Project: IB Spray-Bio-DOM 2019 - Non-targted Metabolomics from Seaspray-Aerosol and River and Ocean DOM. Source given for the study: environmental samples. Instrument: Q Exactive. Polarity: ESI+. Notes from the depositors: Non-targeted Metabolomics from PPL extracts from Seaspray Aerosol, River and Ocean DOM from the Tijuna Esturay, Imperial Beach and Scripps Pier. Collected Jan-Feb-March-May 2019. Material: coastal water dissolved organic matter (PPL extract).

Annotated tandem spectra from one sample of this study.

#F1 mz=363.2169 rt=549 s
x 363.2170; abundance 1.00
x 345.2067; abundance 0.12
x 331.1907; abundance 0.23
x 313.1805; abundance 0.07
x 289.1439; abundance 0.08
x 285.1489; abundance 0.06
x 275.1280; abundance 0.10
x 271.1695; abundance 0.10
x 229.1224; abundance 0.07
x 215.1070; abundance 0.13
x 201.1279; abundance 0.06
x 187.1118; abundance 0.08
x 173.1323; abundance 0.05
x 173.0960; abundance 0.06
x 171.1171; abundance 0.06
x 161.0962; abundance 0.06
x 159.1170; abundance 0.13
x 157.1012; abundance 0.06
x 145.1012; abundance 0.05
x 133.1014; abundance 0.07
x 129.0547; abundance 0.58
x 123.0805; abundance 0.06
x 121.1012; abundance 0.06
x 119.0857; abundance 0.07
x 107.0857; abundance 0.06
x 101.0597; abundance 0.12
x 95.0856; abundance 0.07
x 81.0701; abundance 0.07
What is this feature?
Ion C21H31O5+, likely [M+H]+ of C21H30O5; structure open.
Assigned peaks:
m/z 363.2170 C21H31O5+ (precursor)
m/z 345.2067 C21H29O4+
m/z 331.1907 C20H27O4+
m/z 313.1805 C20H25O3+
m/z 289.1439 C17H21O4+
m/z 285.1489 C18H21O3+
m/z 275.1280 C16H19O4+
m/z 271.1695 C18H23O2+
m/z 229.1224 C15H17O2+
m/z 215.1070 C14H15O2+
m/z 201.1279 C14H17O+
m/z 187.1118 C13H15O+
m/z 173.1323 C13H17+
m/z 173.0960 C12H13O+
m/z 171.1171 C13H15+
m/z 161.0962 C11H13O+
m/z 159.1170 C12H15+
m/z 157.1012 C12H13+
m/z 145.1012 C11H13+
m/z 133.1014 C10H13+
m/z 129.0547 C6H9O3+
m/z 123.0805 C8H11O+
m/z 121.1012 C9H13+
m/z 119.0857 C9H11+
m/z 107.0857 C8H11+
m/z 101.0597 C5H9O2+
m/z 95.0856 C7H11+
m/z 81.0701 C6H9+

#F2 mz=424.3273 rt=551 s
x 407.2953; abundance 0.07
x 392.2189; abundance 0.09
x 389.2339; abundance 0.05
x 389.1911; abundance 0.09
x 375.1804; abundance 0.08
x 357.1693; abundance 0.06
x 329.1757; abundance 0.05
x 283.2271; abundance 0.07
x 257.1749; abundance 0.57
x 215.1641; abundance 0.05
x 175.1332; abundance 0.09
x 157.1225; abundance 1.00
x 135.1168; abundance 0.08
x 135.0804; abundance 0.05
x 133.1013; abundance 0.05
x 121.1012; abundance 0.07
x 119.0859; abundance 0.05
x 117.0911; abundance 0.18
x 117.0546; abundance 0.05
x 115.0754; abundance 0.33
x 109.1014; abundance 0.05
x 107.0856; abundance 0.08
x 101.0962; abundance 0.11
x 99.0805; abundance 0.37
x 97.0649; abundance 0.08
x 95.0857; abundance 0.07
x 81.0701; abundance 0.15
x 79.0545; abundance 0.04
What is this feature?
Ion C21H46NO7+, likely [M+NH4]+ of C21H42O7; structure open. Class: Organooxygen compounds.
Ranked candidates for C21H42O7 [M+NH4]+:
C=CCOCC(C)OCC(C)OCC(C)OCC(C)OCC(C)OCC(C)O: 0.41
not listed: 0.59
Assigned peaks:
m/z 215.1641 C12H23O3+
m/z 175.1332 C9H19O3+
m/z 157.1225 C9H17O2+
m/z 135.1168 C10H15+
m/z 135.0804 C9H11O+
m/z 133.1013 C10H13+
m/z 121.1012 C9H13+
m/z 119.0859 C9H11+
m/z 117.0911 C6H13O2+
m/z 117.0546 C5H9O3+
m/z 115.0754 C6H11O2+
m/z 109.1014 C8H13+
m/z 107.0856 C8H11+
m/z 101.0962 C6H13O+
m/z 99.0805 C6H11O+
m/z 97.0649 C6H9O+
m/z 95.0857 C7H11+
m/z 81.0701 C6H9+
m/z 79.0545 C6H7+

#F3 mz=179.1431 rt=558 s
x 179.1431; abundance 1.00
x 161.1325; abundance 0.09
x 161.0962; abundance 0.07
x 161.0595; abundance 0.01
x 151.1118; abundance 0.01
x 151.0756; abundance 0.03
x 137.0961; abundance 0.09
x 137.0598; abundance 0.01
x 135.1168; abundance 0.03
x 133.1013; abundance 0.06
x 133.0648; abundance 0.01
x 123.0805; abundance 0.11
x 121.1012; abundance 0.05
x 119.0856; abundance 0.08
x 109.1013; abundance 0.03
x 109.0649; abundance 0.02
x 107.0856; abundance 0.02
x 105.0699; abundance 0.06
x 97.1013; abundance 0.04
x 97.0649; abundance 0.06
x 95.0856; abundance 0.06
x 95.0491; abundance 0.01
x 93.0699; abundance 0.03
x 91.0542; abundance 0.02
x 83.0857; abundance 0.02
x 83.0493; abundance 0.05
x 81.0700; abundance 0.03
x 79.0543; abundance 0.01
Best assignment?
Composition C12H19O+; not identified further.
Assigned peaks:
m/z 179.1431 C12H19O+ (precursor)
m/z 161.1325 C12H17+
m/z 151.1118 C10H15O+
m/z 137.0961 C9H13O+
m/z 135.1168 C10H15+
m/z 133.1013 C10H13+
m/z 123.0805 C8H11O+
m/z 121.1012 C9H13+
m/z 119.0856 C9H11+
m/z 109.1013 C8H13+
m/z 109.0649 C7H9O+
m/z 107.0856 C8H11+
m/z 105.0699 C8H9+
m/z 97.1013 C7H13+
m/z 97.0649 C6H9O+
m/z 95.0856 C7H11+
m/z 95.0491 C6H7O+
m/z 93.0699 C7H9+
m/z 91.0542 C7H7+
m/z 83.0857 C6H11+
m/z 83.0493 C5H7O+
m/z 81.0700 C6H9+
m/z 79.0543 C6H7+

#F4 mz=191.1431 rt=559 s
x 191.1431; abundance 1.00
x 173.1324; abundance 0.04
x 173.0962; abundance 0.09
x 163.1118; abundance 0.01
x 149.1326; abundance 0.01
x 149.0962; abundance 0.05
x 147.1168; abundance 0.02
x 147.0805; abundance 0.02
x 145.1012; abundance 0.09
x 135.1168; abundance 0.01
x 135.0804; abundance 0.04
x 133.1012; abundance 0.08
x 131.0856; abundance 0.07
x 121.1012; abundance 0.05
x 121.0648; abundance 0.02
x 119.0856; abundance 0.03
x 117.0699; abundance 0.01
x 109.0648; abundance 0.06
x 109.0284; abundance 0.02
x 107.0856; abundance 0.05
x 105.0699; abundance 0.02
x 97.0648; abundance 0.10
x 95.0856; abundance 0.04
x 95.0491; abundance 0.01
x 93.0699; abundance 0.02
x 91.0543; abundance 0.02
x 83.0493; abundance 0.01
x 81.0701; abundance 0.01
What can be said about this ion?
Composition C13H19O+; not identified further.
Assigned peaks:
m/z 191.1431 C13H19O+ (precursor)
m/z 173.1324 C13H17+
m/z 163.1118 C11H15O+
m/z 149.1326 C11H17+
m/z 149.0962 C10H13O+
m/z 147.1168 C11H15+
m/z 147.0805 C10H11O+
m/z 145.1012 C11H13+
m/z 135.1168 C10H15+
m/z 135.0804 C9H11O+
m/z 133.1012 C10H13+
m/z 131.0856 C10H11+
m/z 121.1012 C9H13+
m/z 121.0648 C8H9O+
m/z 119.0856 C9H11+
m/z 117.0699 C9H9+
m/z 109.0648 C7H9O+
m/z 107.0856 C8H11+
m/z 105.0699 C8H9+
m/z 97.0648 C6H9O+
m/z 95.0856 C7H11+
m/z 95.0491 C6H7O+
m/z 93.0699 C7H9+
m/z 91.0543 C7H7+
m/z 83.0493 C5H7O+
m/z 81.0701 C6H9+

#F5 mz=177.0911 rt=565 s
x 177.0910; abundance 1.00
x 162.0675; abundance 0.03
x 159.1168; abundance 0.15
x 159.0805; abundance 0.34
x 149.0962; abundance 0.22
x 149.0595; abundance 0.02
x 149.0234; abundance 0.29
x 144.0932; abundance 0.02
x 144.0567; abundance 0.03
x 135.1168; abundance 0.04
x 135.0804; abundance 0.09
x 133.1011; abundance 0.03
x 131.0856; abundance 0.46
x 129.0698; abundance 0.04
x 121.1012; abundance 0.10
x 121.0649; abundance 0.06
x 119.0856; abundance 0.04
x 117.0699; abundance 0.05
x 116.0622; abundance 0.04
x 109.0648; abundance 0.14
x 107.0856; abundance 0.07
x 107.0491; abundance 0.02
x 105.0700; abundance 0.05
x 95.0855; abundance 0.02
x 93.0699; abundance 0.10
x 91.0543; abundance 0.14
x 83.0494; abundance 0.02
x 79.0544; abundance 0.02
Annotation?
Composition C11H13O2+; not identified further.
Assigned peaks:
m/z 177.0910 C11H13O2+ (precursor)
m/z 159.0805 C11H11O+
m/z 149.0962 C10H13O+
m/z 149.0595 C9H9O2+
m/z 135.0804 C9H11O+
m/z 133.1011 C10H13+
m/z 131.0856 C10H11+
m/z 129.0698 C10H9+
m/z 121.1012 C9H13+
m/z 121.0649 C8H9O+
m/z 119.0856 C9H11+
m/z 117.0699 C9H9+
m/z 109.0648 C7H9O+
m/z 107.0856 C8H11+
m/z 107.0491 C7H7O+
m/z 105.0700 C8H9+
m/z 95.0855 C7H11+
m/z 93.0699 C7H9+
m/z 91.0543 C7H7+
m/z 83.0494 C5H7O+
m/z 79.0544 C6H7+

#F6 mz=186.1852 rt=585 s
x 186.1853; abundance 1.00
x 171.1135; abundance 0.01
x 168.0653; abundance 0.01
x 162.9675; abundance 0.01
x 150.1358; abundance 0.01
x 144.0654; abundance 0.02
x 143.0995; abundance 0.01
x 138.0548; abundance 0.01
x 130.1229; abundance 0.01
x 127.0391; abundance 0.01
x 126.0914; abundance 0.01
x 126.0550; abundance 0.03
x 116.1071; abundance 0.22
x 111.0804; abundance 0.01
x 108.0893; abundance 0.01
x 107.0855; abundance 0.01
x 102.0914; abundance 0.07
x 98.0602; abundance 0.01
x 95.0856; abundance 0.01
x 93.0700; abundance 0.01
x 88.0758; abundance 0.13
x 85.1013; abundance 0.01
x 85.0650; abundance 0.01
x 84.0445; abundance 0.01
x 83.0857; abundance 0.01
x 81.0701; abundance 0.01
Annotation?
Ion C11H24NO+, likely [M+H]+ of C11H23NO; structure open.
Ranked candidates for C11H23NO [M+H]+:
undecanamide, CCCCCCCCCCC(N)=O: 0.49
not listed: 0.51
Assigned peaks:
m/z 186.1853 C11H24NO+ (precursor)
m/z 116.1071 C6H14NO+
m/z 102.0914 C5H12NO+
m/z 95.0856 C7H11+
m/z 88.0758 C4H10NO+
m/z 83.0857 C6H11+
m/z 81.0701 C6H9+

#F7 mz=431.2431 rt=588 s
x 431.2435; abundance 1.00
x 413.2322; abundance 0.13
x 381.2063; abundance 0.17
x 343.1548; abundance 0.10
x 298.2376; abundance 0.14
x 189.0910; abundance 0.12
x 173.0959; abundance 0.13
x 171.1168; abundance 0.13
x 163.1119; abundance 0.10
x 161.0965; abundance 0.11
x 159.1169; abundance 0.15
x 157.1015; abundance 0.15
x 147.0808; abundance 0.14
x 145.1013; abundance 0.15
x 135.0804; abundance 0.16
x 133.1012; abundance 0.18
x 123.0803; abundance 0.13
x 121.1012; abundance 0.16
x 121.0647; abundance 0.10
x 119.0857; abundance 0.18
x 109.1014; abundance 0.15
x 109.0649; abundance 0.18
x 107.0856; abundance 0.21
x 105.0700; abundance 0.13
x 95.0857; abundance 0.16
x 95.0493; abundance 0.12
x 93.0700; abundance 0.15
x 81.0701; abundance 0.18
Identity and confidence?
Ion C25H35O6+, likely [M+H]+ of C25H34O6; structure open.
Ranked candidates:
COC1(C)OC2C(C)=CCC3C(C(C)C)=CC(=O)OC3(C)CCC(C)=C3OC(=O)C1C32 as [M+H]+: 0.37
COC1=C(C(C)C)CCC=C(C)C2OC(C)(O)C3C(=O)OC(=C(C)CCC(C)OC1=O)C23 as [M+H-H2O]+: 0.08
not listed: 0.55
Assigned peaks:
m/z 431.2435 C25H35O6+ (precursor)
m/z 413.2322 C25H33O5+
m/z 381.2063 C24H29O4+
m/z 343.1548 C20H23O5+
m/z 189.0910 C12H13O2+
m/z 173.0959 C12H13O+
m/z 171.1168 C13H15+
m/z 163.1119 C11H15O+
m/z 161.0965 C11H13O+
m/z 159.1169 C12H15+
m/z 157.1015 C12H13+
m/z 147.0808 C10H11O+
m/z 145.1013 C11H13+
m/z 135.0804 C9H11O+
m/z 133.1012 C10H13+
m/z 123.0803 C8H11O+
m/z 121.1012 C9H13+
m/z 121.0647 C8H9O+
m/z 119.0857 C9H11+
m/z 109.1014 C8H13+
m/z 109.0649 C7H9O+
m/z 107.0856 C8H11+
m/z 105.0700 C8H9+
m/z 95.0857 C7H11+
m/z 95.0493 C6H7O+
m/z 93.0700 C7H9+
m/z 81.0701 C6H9+

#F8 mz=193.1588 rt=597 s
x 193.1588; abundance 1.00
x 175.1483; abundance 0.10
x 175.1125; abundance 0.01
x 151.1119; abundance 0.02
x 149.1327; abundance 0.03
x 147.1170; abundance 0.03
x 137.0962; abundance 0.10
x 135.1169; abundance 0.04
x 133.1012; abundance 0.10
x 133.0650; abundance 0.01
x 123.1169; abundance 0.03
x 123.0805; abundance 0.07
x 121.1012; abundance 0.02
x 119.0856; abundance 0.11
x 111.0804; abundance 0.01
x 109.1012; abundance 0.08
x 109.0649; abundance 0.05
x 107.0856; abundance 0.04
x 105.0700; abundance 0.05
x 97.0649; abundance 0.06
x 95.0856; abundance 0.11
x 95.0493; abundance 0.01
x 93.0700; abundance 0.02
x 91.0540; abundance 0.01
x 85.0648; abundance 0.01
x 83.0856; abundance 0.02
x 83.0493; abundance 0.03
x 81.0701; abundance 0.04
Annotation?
Composition C13H21O+; not identified further.
Assigned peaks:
m/z 193.1588 C13H21O+ (precursor)
m/z 175.1483 C13H19+
m/z 151.1119 C10H15O+
m/z 149.1327 C11H17+
m/z 147.1170 C11H15+
m/z 137.0962 C9H13O+
m/z 135.1169 C10H15+
m/z 133.1012 C10H13+
m/z 123.1169 C9H15+
m/z 123.0805 C8H11O+
m/z 121.1012 C9H13+
m/z 119.0856 C9H11+
m/z 111.0804 C7H11O+
m/z 109.1012 C8H13+
m/z 109.0649 C7H9O+
m/z 107.0856 C8H11+
m/z 105.0700 C8H9+
m/z 97.0649 C6H9O+
m/z 95.0856 C7H11+
m/z 95.0493 C6H7O+
m/z 93.0700 C7H9+
m/z 91.0540 C7H7+
m/z 85.0648 C5H9O+
m/z 83.0856 C6H11+
m/z 83.0493 C5H7O+
m/z 81.0701 C6H9+

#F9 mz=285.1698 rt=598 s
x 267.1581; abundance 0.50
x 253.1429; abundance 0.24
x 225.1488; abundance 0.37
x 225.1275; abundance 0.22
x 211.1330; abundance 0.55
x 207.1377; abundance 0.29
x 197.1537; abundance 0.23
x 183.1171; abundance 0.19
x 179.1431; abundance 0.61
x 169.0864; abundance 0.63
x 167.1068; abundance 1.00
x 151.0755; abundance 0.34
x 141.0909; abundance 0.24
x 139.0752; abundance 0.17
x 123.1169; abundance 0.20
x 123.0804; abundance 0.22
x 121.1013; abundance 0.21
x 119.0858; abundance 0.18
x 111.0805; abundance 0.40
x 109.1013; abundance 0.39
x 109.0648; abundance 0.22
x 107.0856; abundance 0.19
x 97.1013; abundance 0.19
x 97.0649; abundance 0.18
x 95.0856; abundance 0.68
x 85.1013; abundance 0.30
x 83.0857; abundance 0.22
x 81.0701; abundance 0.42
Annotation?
Composition C15H25O5+; not identified further.
Assigned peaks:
m/z 253.1429 C14H21O4+
m/z 225.1488 C13H21O3+
m/z 211.1330 C12H19O3+
m/z 207.1377 C13H19O2+
m/z 197.1537 C12H21O2+
m/z 183.1171 C14H15+
m/z 179.1431 C12H19O+
m/z 169.0864 C9H13O3+
m/z 167.1068 C10H15O2+
m/z 151.0755 C9H11O2+
m/z 141.0909 C8H13O2+
m/z 139.0752 C8H11O2+
m/z 123.1169 C9H15+
m/z 123.0804 C8H11O+
m/z 121.1013 C9H13+
m/z 119.0858 C9H11+
m/z 111.0805 C7H11O+
m/z 109.1013 C8H13+
m/z 109.0648 C7H9O+
m/z 107.0856 C8H11+
m/z 97.1013 C7H13+
m/z 97.0649 C6H9O+
m/z 95.0856 C7H11+
m/z 85.1013 C6H13+
m/z 83.0857 C6H11+
m/z 81.0701 C6H9+

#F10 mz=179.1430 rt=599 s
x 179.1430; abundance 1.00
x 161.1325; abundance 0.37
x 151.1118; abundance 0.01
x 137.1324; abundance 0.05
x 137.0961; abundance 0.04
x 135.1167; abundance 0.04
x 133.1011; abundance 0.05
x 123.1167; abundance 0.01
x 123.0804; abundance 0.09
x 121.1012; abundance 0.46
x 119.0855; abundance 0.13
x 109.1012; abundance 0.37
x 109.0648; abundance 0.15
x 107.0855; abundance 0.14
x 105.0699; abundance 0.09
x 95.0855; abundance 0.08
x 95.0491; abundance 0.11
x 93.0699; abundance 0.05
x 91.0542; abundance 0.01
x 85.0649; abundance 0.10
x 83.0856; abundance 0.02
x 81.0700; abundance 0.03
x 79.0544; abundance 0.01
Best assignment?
Composition C12H19O+; not identified further.
Assigned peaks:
m/z 179.1430 C12H19O+ (precursor)
m/z 161.1325 C12H17+
m/z 137.1324 C10H17+
m/z 137.0961 C9H13O+
m/z 135.1167 C10H15+
m/z 133.1011 C10H13+
m/z 123.0804 C8H11O+
m/z 121.1012 C9H13+
m/z 119.0855 C9H11+
m/z 109.1012 C8H13+
m/z 109.0648 C7H9O+
m/z 107.0855 C8H11+
m/z 105.0699 C8H9+
m/z 95.0855 C7H11+
m/z 95.0491 C6H7O+
m/z 93.0699 C7H9+
m/z 85.0649 C5H9O+
m/z 83.0856 C6H11+
m/z 81.0700 C6H9+

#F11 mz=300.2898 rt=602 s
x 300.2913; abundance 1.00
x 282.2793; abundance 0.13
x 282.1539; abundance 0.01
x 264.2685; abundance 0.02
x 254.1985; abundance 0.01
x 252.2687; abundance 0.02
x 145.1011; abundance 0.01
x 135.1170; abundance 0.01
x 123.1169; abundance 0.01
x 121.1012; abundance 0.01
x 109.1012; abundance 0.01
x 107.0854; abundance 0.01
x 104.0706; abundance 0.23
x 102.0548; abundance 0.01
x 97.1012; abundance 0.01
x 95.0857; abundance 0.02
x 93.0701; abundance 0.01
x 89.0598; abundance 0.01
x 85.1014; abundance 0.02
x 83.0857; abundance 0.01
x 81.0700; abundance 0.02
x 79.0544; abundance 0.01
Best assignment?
Ion C18H38NO2+, likely [M+H]+ of C18H37NO2; structure open.
Assigned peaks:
m/z 300.2913 C18H38NO2+ (precursor)
m/z 282.2793 C18H36NO+
m/z 264.2685 C18H34N+
m/z 252.2687 C17H34N+
m/z 121.1012 C9H13+
m/z 104.0706 C4H10NO2+
m/z 97.1012 C7H13+
m/z 95.0857 C7H11+
m/z 85.1014 C6H13+
m/z 83.0857 C6H11+
m/z 81.0700 C6H9+

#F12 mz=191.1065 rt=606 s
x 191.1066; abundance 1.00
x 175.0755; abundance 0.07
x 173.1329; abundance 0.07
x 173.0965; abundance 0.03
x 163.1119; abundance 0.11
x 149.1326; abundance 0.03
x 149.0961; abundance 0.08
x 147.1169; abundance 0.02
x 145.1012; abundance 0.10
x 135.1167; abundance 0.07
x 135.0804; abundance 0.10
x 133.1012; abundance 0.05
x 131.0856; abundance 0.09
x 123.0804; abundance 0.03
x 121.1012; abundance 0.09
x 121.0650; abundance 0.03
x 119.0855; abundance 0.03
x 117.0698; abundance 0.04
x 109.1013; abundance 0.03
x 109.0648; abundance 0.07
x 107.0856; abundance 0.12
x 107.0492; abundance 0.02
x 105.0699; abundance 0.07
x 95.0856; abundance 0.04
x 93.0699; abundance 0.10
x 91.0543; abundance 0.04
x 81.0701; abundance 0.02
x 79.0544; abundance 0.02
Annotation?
Composition C12H15O2+; not identified further.
Assigned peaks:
m/z 191.1066 C12H15O2+ (precursor)
m/z 175.0755 C11H11O2+
m/z 173.0965 C12H13O+
m/z 163.1119 C11H15O+
m/z 149.0961 C10H13O+
m/z 147.1169 C11H15+
m/z 145.1012 C11H13+
m/z 135.1167 C10H15+
m/z 135.0804 C9H11O+
m/z 133.1012 C10H13+
m/z 131.0856 C10H11+
m/z 123.0804 C8H11O+
m/z 121.1012 C9H13+
m/z 121.0650 C8H9O+
m/z 119.0855 C9H11+
m/z 117.0698 C9H9+
m/z 109.1013 C8H13+
m/z 109.0648 C7H9O+
m/z 107.0856 C8H11+
m/z 107.0492 C7H7O+
m/z 105.0699 C8H9+
m/z 95.0856 C7H11+
m/z 93.0699 C7H9+
m/z 91.0543 C7H7+
m/z 81.0701 C6H9+
m/z 79.0544 C6H7+

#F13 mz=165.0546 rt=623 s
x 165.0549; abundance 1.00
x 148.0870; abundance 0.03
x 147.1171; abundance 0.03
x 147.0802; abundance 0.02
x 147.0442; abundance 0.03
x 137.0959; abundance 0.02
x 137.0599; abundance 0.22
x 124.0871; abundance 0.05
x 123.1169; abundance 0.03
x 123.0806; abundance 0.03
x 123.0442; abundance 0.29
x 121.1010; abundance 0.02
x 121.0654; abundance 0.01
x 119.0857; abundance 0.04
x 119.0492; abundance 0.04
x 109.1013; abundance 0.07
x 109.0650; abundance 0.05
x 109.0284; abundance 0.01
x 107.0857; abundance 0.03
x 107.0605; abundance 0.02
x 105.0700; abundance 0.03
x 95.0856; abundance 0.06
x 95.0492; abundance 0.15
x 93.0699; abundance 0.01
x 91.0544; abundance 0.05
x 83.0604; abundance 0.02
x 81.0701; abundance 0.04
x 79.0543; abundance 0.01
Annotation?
Composition C9H9O3+; not identified further.
Assigned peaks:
m/z 165.0549 C9H9O3+ (precursor)
m/z 147.0442 C9H7O2+
m/z 137.0599 C8H9O2+
m/z 123.0442 C7H7O2+
m/z 119.0492 C8H7O+
m/z 109.0650 C7H9O+
m/z 95.0492 C6H7O+
m/z 93.0699 C7H9+
m/z 91.0544 C7H7+
m/z 81.0701 C6H9+
m/z 79.0543 C6H7+

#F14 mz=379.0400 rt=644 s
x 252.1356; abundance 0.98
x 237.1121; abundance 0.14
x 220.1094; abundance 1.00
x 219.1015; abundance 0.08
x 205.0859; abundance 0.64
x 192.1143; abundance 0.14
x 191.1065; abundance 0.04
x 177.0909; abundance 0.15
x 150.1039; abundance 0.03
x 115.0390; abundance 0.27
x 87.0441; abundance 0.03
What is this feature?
Unassigned.

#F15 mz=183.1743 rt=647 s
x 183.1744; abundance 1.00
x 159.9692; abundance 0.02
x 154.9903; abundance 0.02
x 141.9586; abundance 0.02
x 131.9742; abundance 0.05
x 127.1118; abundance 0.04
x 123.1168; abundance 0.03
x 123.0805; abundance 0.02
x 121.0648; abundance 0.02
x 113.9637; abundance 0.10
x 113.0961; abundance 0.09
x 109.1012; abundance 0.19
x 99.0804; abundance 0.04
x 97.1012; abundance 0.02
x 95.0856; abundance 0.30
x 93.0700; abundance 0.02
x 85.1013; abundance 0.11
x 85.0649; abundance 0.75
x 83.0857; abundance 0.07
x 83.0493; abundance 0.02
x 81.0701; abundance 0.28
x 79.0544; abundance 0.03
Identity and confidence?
Ion C12H23O+, likely [M+H]+ of C12H22O; structure open.
Ranked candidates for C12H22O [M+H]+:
2-methylundec-2-en-4-one, CCCCCCCC(=O)C=C(C)C: 0.18
3-methylundec-2-en-4-one, CC=C(C)C(=O)CCCCCCC: 0.04
not listed: 0.78
Assigned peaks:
m/z 183.1744 C12H23O+ (precursor)
m/z 127.1118 C8H15O+
m/z 123.1168 C9H15+
m/z 113.0961 C7H13O+
m/z 109.1012 C8H13+
m/z 99.0804 C6H11O+
m/z 95.0856 C7H11+
m/z 85.1013 C6H13+
m/z 85.0649 C5H9O+
m/z 83.0857 C6H11+
m/z 81.0701 C6H9+

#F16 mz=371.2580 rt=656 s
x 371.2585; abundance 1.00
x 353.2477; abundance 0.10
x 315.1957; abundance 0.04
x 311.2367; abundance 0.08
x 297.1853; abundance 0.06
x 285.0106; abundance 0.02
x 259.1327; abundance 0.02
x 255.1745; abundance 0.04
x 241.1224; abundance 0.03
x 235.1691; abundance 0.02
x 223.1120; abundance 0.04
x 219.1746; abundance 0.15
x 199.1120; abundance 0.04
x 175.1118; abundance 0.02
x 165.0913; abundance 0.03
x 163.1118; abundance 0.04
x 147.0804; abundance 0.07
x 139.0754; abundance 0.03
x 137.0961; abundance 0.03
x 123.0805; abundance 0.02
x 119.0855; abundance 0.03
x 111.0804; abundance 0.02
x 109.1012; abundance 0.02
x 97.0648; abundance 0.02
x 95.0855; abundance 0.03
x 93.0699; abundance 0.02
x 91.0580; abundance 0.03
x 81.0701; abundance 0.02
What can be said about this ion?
Composition C24H35O3+; not identified further.
Assigned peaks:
m/z 371.2585 C24H35O3+ (precursor)
m/z 353.2477 C24H33O2+
m/z 315.1957 C20H27O3+
m/z 311.2367 C22H31O+
m/z 297.1853 C20H25O2+
m/z 259.1327 C16H19O3+
m/z 255.1745 C18H23O+
m/z 241.1224 C16H17O2+
m/z 235.1691 C15H23O2+
m/z 219.1746 C15H23O+
m/z 199.1120 C14H15O+
m/z 175.1118 C12H15O+
m/z 165.0913 C10H13O2+
m/z 163.1118 C11H15O+
m/z 147.0804 C10H11O+
m/z 139.0754 C8H11O2+
m/z 137.0961 C9H13O+
m/z 123.0805 C8H11O+
m/z 119.0855 C9H11+
m/z 111.0804 C7H11O+
m/z 109.1012 C8H13+
m/z 97.0648 C6H9O+
m/z 95.0855 C7H11+
m/z 93.0699 C7H9+
m/z 81.0701 C6H9+

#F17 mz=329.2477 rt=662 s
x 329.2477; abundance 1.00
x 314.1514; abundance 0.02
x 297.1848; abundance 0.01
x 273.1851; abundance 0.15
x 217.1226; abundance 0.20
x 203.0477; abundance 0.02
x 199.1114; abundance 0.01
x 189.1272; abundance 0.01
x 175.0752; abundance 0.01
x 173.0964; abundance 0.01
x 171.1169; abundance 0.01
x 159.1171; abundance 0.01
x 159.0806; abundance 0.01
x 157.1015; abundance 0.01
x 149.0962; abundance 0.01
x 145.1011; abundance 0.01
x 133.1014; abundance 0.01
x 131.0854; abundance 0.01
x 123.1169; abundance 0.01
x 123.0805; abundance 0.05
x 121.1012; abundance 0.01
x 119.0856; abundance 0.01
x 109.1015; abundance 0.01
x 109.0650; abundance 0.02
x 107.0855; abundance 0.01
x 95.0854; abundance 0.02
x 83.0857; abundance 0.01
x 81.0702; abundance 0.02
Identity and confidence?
Composition C22H33O2+; not identified further.
Assigned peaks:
m/z 329.2477 C22H33O2+ (precursor)
m/z 273.1851 C18H25O2+
m/z 217.1226 C14H17O2+
m/z 199.1114 C14H15O+
m/z 189.1272 C13H17O+
m/z 175.0752 C11H11O2+
m/z 173.0964 C12H13O+
m/z 171.1169 C13H15+
m/z 159.1171 C12H15+
m/z 159.0806 C11H11O+
m/z 157.1015 C12H13+
m/z 149.0962 C10H13O+
m/z 145.1011 C11H13+
m/z 133.1014 C10H13+
m/z 131.0854 C10H11+
m/z 123.1169 C9H15+
m/z 123.0805 C8H11O+
m/z 121.1012 C9H13+
m/z 119.0856 C9H11+
m/z 109.1015 C8H13+
m/z 109.0650 C7H9O+
m/z 107.0855 C8H11+
m/z 95.0854 C7H11+
m/z 83.0857 C6H11+
m/z 81.0702 C6H9+

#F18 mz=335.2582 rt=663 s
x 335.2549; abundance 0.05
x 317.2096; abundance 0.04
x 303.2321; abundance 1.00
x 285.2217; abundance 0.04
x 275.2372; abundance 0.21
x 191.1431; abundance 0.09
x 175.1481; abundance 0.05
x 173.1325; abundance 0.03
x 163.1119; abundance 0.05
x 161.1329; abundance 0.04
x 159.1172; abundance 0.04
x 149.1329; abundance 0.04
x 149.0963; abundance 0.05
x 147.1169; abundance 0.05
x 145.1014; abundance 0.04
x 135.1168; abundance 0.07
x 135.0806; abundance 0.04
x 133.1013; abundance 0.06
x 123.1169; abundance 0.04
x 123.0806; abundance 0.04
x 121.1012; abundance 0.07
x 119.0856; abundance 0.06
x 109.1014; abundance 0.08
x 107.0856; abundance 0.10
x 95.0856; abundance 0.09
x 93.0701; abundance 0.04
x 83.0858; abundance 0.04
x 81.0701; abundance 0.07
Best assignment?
Ion C21H35O3+, likely [M+H]+ of C21H34O3; structure open.
Assigned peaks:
m/z 335.2549 C21H35O3+ (precursor)
m/z 303.2321 C20H31O2+
m/z 285.2217 C20H29O+
m/z 275.2372 C19H31O+
m/z 191.1431 C13H19O+
m/z 175.1481 C13H19+
m/z 163.1119 C11H15O+
m/z 161.1329 C12H17+
m/z 149.0963 C10H13O+
m/z 147.1169 C11H15+
m/z 145.1014 C11H13+
m/z 135.1168 C10H15+
m/z 135.0806 C9H11O+
m/z 133.1013 C10H13+
m/z 123.0806 C8H11O+
m/z 121.1012 C9H13+
m/z 119.0856 C9H11+
m/z 109.1014 C8H13+
m/z 107.0856 C8H11+
m/z 95.0856 C7H11+
m/z 93.0701 C7H9+
m/z 81.0701 C6H9+

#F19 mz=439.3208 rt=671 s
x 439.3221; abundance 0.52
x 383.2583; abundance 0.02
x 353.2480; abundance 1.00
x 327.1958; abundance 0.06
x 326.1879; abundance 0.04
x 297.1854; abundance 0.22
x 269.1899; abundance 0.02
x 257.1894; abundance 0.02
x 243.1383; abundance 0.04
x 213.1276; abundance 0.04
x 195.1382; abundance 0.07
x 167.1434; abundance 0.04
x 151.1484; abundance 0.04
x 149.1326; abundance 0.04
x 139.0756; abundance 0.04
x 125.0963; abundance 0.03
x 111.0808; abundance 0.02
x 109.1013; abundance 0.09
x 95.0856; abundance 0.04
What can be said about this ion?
Composition C29H43O3+; not identified further.
Assigned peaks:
m/z 439.3221 C29H43O3+ (precursor)
m/z 353.2480 C24H33O2+
m/z 327.1958 C21H27O3+
m/z 297.1854 C20H25O2+
m/z 243.1383 C16H19O2+
m/z 195.1382 C12H19O2+
m/z 151.1484 C11H19+
m/z 149.1326 C11H17+
m/z 109.1013 C8H13+
m/z 95.0856 C7H11+

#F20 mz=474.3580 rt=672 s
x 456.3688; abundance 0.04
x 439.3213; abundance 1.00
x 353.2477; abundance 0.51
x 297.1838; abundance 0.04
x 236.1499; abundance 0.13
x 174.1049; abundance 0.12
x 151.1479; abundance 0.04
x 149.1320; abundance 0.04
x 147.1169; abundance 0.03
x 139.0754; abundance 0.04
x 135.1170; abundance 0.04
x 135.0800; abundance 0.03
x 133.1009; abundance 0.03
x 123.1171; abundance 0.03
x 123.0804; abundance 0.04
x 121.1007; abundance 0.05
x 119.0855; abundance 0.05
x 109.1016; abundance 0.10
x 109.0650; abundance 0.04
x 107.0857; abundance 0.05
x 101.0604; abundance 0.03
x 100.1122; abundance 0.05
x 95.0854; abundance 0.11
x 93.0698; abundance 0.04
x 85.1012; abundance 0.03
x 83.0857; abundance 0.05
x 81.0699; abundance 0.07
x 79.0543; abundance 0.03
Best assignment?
Ion C29H48NO4+, likely [M+NH4]+ of C29H44O4; structure open.
Assigned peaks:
m/z 439.3213 C29H43O3+
m/z 174.1049 C12H14O+•
m/z 121.1007 C9H13+
m/z 119.0855 C9H11+
m/z 109.1016 C8H13+
m/z 109.0650 C7H9O+
m/z 107.0857 C8H11+
m/z 95.0854 C7H11+
m/z 93.0698 C7H9+
m/z 83.0857 C6H11+
m/z 81.0699 C6H9+
